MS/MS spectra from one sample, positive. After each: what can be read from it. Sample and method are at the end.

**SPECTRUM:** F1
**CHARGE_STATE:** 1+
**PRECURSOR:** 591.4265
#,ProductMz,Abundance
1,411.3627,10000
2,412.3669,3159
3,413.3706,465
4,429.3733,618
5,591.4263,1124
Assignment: Likely formula C35H58O7 ([M+H]+, ion C35H59O7+). Estimated probability 0.95. RT 7.1 min.
Fragment ions: 411.3627 = C29H47O+; 429.3733 = C29H49O2+
Candidates for C35H58O7 [M+H]+, with the chance of each: CCC(CCC(C)C1CCC2C3C(=O)C=C4CC(OC5OC(CO)C(O)C(O)C5O)CCC4(C)C3CCC12C)C(C)C, p=47%; not listed, p=53%

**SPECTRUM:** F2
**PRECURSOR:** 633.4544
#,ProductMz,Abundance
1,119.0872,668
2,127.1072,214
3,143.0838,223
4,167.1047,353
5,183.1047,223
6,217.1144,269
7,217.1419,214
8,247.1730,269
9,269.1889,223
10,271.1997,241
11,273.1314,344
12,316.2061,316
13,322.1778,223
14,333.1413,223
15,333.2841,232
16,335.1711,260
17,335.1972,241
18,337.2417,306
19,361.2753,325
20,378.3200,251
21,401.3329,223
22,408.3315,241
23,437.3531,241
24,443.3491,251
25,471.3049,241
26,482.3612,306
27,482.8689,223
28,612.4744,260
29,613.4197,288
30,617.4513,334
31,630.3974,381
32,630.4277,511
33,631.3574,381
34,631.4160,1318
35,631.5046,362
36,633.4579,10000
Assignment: Unknown. RT 7.1 min.

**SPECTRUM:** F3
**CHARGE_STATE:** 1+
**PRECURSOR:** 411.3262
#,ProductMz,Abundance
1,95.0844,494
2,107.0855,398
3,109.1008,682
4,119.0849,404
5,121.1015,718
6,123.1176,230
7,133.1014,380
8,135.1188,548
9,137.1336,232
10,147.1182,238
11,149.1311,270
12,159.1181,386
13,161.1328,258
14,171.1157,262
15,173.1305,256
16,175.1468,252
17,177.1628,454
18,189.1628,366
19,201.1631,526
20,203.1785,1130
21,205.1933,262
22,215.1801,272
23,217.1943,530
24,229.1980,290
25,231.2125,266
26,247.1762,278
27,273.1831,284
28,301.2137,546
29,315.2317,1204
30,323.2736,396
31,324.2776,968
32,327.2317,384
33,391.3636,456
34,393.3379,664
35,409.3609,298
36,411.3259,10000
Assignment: Ion formula C28H43O2+; adduct and structure open. Estimated probability 0.97. RT 7.4 min.
Fragment ions: 95.0844 = C7H11+; 107.0855 = C8H11+; 109.1008 = C8H13+; 119.0849 = C9H11+; 121.1015 = C9H13+; 133.1014 = C10H13+; 161.1328 = C12H17+; 171.1157 = C13H15+; 177.1628 = C13H21+; 189.1628 = C14H21+; 201.1631 = C15H21+; 203.1785 = C15H23+; 217.1943 = C16H25+; 315.2317 = C21H31O2+ (loss of C7H12); 323.2736 = C24H35+ (loss of C4H8O2); 327.2317 = C22H31O2+ (loss of C6H12); 411.3259 = C28H43O2+ (precursor)

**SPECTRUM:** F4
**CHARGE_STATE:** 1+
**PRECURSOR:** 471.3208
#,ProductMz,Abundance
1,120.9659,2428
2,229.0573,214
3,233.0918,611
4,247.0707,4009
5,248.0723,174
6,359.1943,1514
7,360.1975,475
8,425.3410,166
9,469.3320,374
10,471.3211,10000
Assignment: Likely formula C24H49O5P ([M+Na]+, ion C24H49NaO5P+). Likely class: Organic phosphoric acids and derivatives. Estimated probability 0.97. RT 7.6 min.
Fragment ions: 233.0918 = C8H19NaO4P+; 247.0707 = C8H17NaO5P+; 359.1943 = C16H33NaO5P+; 471.3211 = C24H49NaO5P+ (precursor)
Candidates for C24H49O5P [M+Na]+, with the chance of each: bis(2-ethylhexyl) (2-ethyl-6-oxohexyl) phosphate, CCCCC(CC)COP(=O)(OCC(CC)CCCC)OCC(CC)CCCC=O, p=43%; CCCCC(CC)COP(=O)(OCC(CC)CCCC)OCC(CC)CCC(C)=O (in silico), p=3%; not listed, p=54%

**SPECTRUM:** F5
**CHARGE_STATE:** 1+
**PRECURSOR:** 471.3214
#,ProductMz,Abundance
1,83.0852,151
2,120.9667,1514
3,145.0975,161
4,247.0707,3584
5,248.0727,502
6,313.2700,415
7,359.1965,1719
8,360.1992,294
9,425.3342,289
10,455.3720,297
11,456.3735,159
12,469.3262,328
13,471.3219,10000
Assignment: Likely formula C24H49O5P ([M+Na]+, ion C24H49NaO5P+). Likely class: Organic phosphoric acids and derivatives. Estimated probability 0.94. RT 7.6 min.
Fragment ions: 83.0852 = C6H11+; 247.0707 = C8H17NaO5P+; 359.1965 = C16H33NaO5P+; 471.3219 = C24H49NaO5P+ (precursor)
Candidates for C24H49O5P [M+Na]+, with the chance of each: bis(2-ethylhexyl) (2-ethyl-6-oxohexyl) phosphate, CCCCC(CC)COP(=O)(OCC(CC)CCCC)OCC(CC)CCCC=O, p=43%; CCCCC(CC)COP(=O)(OCC(CC)CCCC)OCC(CC)CCC(C)=O (in silico), p=3%; not listed, p=54%

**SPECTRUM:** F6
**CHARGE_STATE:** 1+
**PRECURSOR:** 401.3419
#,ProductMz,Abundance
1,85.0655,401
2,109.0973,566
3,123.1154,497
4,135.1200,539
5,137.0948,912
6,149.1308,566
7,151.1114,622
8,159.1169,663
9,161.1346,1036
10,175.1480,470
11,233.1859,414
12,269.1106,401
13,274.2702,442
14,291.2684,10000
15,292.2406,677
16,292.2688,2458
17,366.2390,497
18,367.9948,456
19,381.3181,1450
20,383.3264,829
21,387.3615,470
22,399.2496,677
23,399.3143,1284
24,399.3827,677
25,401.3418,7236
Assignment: Ion formula C27H45O2+; adduct and structure open. Estimated probability 0.99. RT 7.9 min.
Fragment ions: 85.0655 = C5H9O+; 151.1114 = C10H15O+; 159.1169 = C12H15+; 175.1480 = C13H19+; 291.2684 = C20H35O+; 401.3418 = C27H45O2+ (precursor)
Candidates for C27H44O2 [M+H]+, with the chance of each: alfacalcidol, C=C1C(=CC=C2CCCC3(C)C2CCC3C(C)CCCC(C)C)CC(O)CC1O, p=24%; cholesta-5,7-dien-3beta,24S-diol, CC(C)C(O)CCC(C)C1CCC2C3=CC=C4CC(O)CCC4(C)C3CCC21C, p=9%; cholesta-5,7-dien-3beta,25-diol, CC(CCCC(C)(C)O)C1CCC2C3=CC=C4CC(O)CCC4(C)C3CCC21C, p=8%; C=C1CCC(O)CC1=CC=C1CCCC2(C)C1CCC2C(C)CCC(O)C(C)C, p=4%; 25-epoxycholesterol, CC(CCC1OC1(C)C)C1CCC2C3CC=C4CC(O)CCC4(C)C3CCC12C, p=3%; not listed, p=52%

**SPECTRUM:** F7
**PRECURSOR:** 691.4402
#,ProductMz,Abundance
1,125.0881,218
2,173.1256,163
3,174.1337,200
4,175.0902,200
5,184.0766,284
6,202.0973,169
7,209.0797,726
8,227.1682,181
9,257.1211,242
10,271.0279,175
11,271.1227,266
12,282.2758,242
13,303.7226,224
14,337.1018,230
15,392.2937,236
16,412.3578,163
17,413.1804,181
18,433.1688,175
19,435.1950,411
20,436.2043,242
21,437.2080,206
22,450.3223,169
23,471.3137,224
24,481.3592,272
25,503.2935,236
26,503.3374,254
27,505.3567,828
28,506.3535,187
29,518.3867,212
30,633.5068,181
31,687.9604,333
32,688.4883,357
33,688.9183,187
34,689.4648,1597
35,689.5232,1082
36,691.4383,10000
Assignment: No confident match or formula. RT 8.0 min.

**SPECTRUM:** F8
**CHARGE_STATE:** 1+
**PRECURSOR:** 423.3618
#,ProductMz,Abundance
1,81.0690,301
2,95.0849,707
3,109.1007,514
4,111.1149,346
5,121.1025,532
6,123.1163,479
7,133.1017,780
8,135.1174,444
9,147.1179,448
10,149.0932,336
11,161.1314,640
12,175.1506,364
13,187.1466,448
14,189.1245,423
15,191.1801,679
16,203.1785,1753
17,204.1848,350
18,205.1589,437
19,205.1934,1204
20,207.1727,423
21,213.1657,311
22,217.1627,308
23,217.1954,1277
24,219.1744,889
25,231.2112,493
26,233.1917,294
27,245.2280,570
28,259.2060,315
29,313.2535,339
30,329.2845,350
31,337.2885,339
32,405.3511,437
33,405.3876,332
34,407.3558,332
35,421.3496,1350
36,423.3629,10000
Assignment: Ion formula C30H47O+; adduct and structure open. Estimated probability 0.92. RT 8.1 min.
Fragment ions: 81.0690 = C6H9+; 95.0849 = C7H11+; 109.1007 = C8H13+; 123.1163 = C9H15+; 133.1017 = C10H13+; 135.1174 = C10H15+; 161.1314 = C12H17+; 203.1785 = C15H23+; 205.1589 = C14H21O+; 217.1954 = C16H25+; 219.1744 = C15H23O+; 231.2112 = C17H27+; 259.2060 = C18H27O+; 313.2535 = C22H33O+; 329.2845 = C23H37O+ (loss of C7H10); 337.2885 = C25H37+ (loss of C5H10O); 405.3511 = C30H45+ (loss of H2O); 423.3629 = C30H47O+ (precursor)

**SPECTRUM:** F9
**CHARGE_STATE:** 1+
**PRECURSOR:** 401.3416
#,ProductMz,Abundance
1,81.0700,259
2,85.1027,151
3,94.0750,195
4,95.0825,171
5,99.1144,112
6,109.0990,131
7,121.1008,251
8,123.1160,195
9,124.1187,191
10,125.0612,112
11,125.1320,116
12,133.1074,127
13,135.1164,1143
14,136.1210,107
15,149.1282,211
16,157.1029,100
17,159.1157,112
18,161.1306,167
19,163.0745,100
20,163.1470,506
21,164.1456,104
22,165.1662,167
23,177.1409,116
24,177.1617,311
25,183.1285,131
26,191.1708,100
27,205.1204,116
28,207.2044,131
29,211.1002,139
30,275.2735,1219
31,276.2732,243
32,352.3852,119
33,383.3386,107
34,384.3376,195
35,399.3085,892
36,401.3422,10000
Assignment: Ion formula C27H45O2+; adduct and structure open. Estimated probability 0.98. RT 8.4 min.
Fragment ions: 81.0700 = C6H9+; 121.1008 = C9H13+; 123.1160 = C9H15+; 125.1320 = C9H17+; 135.1164 = C10H15+; 159.1157 = C12H15+; 163.0745 = C10H11O2+; 163.1470 = C12H19+; 275.2735 = C20H35+; 384.3376 = C27H44O+•; 401.3422 = C27H45O2+ (precursor)
Candidates for C27H44O2 [M+H]+, with the chance of each: Calcidiol, C=C1CCC(O)CC1=CC=C1CCCC2(C)C1CCC2C(C)CCCC(C)(C)O, p=11%; CC(C)CCCC(C)C1CCC2C3C(C)C=C4OC(=O)CCC4(C)C3CCC12C, p=7%; C=C1CCC(O)CC1=CC=C1CCCC2(C)C1CCC2C(C)CCC(O)C(C)C, p=5%; not listed, p=77%

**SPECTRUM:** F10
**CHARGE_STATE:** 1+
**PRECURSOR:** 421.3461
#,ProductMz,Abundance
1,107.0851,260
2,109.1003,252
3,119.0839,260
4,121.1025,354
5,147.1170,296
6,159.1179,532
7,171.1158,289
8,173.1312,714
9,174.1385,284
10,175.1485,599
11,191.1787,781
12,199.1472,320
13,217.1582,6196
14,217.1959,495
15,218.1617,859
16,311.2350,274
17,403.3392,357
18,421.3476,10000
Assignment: Ion formula C30H45O+; adduct and structure open. Estimated probability 0.98. RT 8.5 min.
Fragment ions: 107.0851 = C8H11+; 109.1003 = C8H13+; 147.1170 = C11H15+; 171.1158 = C13H15+; 173.1312 = C13H17+; 175.1485 = C13H19+; 191.1787 = C14H23+; 199.1472 = C15H19+; 217.1582 = C15H21O+; 311.2350 = C22H31O+; 421.3476 = C30H45O+ (precursor)

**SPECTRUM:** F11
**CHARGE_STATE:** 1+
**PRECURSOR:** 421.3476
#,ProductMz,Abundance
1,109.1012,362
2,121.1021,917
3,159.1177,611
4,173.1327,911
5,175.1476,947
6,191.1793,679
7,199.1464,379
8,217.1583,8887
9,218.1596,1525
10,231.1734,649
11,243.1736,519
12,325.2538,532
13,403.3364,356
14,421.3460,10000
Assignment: Ion formula C30H45O+; adduct and structure open. Estimated probability 0.98. RT 8.5 min.
Fragment ions: 109.1012 = C8H13+; 173.1327 = C13H17+; 175.1476 = C13H19+; 191.1793 = C14H23+; 217.1583 = C15H21O+; 231.1734 = C16H23O+; 243.1736 = C17H23O+; 403.3364 = C30H43+ (loss of H2O)
